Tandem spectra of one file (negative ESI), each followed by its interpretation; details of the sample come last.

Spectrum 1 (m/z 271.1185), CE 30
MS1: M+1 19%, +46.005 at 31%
- [87.009,100] C3H3O3-
- [271.120,96] C13H19O6- (precursor)
- [59.014,62] C2H3O2-
- [227.128,49]
What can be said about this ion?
Ion formula C13H19O6-; adduct and structure open. (p = 0.99). Eluted at 27.0 min.

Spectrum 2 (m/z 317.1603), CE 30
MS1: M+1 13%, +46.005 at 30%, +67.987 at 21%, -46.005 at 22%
- [59.014,100] C2H3O2-
- [99.045,38] C5H7O2-
- [234.976,25]
- [87.009,23] C3H3O3-
- [235.974,20]
- [317.160,19] C15H25O7- (precursor)
- [57.034,17] C3H5O-
- [113.061,12] C6H9O2-
- [141.017,11]
- [257.140,10] C13H21O5-
- [143.071,9] C7H11O3-
- [97.066,7] C6H9O-
- [95.050,7] C6H7O-
- [191.984,7]
- [257.104,6] C12H17O6-
- [73.029,5] C3H5O2-
- [87.045,5] C4H7O2-
- [190.986,4]
Annotation?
Tentative composition C15H25O7-. (p = 0.84). Eluted at 26.9 min.

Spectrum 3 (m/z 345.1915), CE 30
- [59.014,100] C2H3O2-
- [87.009,28] C3H3O3-
- [138.105,19]
- [57.034,19] C3H5O-
- [99.045,18] C5H7O2-
- [194.820,18]
- [159.993,17]
- [117.934,16]
Identity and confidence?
Ion formula C17H29O7-; adduct and structure open. (p = 0.98). Eluted at 27.0 min.

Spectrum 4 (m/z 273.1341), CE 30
- [273.135,100] C13H21O6- (precursor)
- [59.014,98] C2H3O2-
- [213.079,61]
- [87.009,37] C3H3O3-
- [91.007,23]
Annotation?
Ion formula C13H21O6-; adduct and structure open. (p = 0.93). Eluted at 27.0 min.

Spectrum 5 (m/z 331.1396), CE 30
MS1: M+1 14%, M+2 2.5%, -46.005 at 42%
- [59.014,100] C2H3O2-
- [271.119,16] C13H19O6-
- [87.009,12] C3H3O3-
- [113.061,6] C6H9O2-
- [99.045,4] C5H7O2-
- [143.071,4]
- [57.034,4]
- [97.066,4]
- [73.029,3]
- [253.109,3]
- [61.988,3]
- [183.103,2]
- [115.040,2]
- [139.077,2]
- [97.030,2]
- [129.056,2]
- [331.139,2] C15H23O8- (precursor)
Annotation?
Ion formula C15H23O8-; adduct and structure open. (p = 1.00). Eluted at 27.0 min.

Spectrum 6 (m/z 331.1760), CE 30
- [59.014,100] C2H3O2-
- [271.120,24]
- [87.009,11] C3H3O3-
- [116.015,8]
What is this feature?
Ion formula C16H27O7-; adduct and structure open. (p = 0.98). Eluted at 27.0 min.

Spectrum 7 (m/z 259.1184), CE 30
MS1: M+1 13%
- [259.119,100] C12H19O6- (precursor)
- [87.009,83] C3H3O3-
- [59.014,61] C2H3O2-
- [143.071,21] C7H11O3-
- [99.045,19] C5H7O2-
- [57.035,19] C3H5O-
- [73.029,16] C3H5O2-
- [111.081,12] C7H11O-
- [113.061,10] C6H9O2-
- [97.066,10] C6H9O-
- [127.040,8] C6H7O3-
- [153.093,8] C9H13O2-
- [215.093,8] C10H15O5-
- [95.050,8] C6H7O-
- [127.077,7] C7H11O2-
- [200.858,6]
- [199.097,5] C10H15O4-
- [155.071,5] C8H11O3-
Annotation?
Ion formula C12H19O6-; adduct and structure open. (p = 1.00). Eluted at 27.0 min.

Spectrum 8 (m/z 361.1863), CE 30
- [59.014,100] C2H3O2-
- [87.090,24]
- [205.936,23]
- [111.045,22] C6H7O2-
What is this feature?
Ion formula C17H29O8-; adduct and structure open. (p = 0.97). Eluted at 27.0 min.

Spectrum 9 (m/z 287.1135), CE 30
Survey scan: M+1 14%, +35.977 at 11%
- [59.014,100] C2H3O2-
- [287.114,29] C13H19O7- (precursor)
- [276.290,14]
- [99.045,14] C5H7O2-
Which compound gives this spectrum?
Ion formula C13H19O7-; adduct and structure open. (p = 0.96). Eluted at 26.9 min.

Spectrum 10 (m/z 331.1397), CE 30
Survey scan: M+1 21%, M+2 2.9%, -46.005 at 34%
- [59.014,100] C2H3O2-
- [271.119,17] C13H19O6-
- [87.009,12] C3H3O3-
- [113.061,5] C6H9O2-
- [99.045,4] C5H7O2-
- [97.066,4] C6H9O-
- [143.071,4]
- [57.034,4]
- [139.076,3]
- [73.029,3]
- [183.102,3]
- [115.040,2]
- [89.024,2]
- [331.139,2] C15H23O8- (precursor)
- [112.986,2]
Which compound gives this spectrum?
Ion formula C15H23O8-; adduct and structure open. (p = 1.00). Eluted at 26.9 min.

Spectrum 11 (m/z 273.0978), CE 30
- [59.014,100] C2H3O2-
- [213.078,78] C10H13O5-
- [273.098,62] C12H17O7- (precursor)
- [87.009,36] C3H3O3-
- [234.978,28]
- [106.907,27]
- [188.046,27]
- [169.088,26]
Best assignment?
Ion formula C12H17O7-; adduct and structure open. (p = 0.99). Eluted at 27.0 min.

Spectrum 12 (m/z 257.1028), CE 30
- [257.104,100] C12H17O6- (precursor)
- [87.009,68] C3H3O3-
- [153.093,61] C9H13O2-
- [57.035,59] C3H5O-
What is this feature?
Ion formula C12H17O6-; adduct and structure open. (p = 0.96). Eluted at 26.9 min.

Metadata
MS platform: Thermo Orbitrap ID-X Tribrid
Preparation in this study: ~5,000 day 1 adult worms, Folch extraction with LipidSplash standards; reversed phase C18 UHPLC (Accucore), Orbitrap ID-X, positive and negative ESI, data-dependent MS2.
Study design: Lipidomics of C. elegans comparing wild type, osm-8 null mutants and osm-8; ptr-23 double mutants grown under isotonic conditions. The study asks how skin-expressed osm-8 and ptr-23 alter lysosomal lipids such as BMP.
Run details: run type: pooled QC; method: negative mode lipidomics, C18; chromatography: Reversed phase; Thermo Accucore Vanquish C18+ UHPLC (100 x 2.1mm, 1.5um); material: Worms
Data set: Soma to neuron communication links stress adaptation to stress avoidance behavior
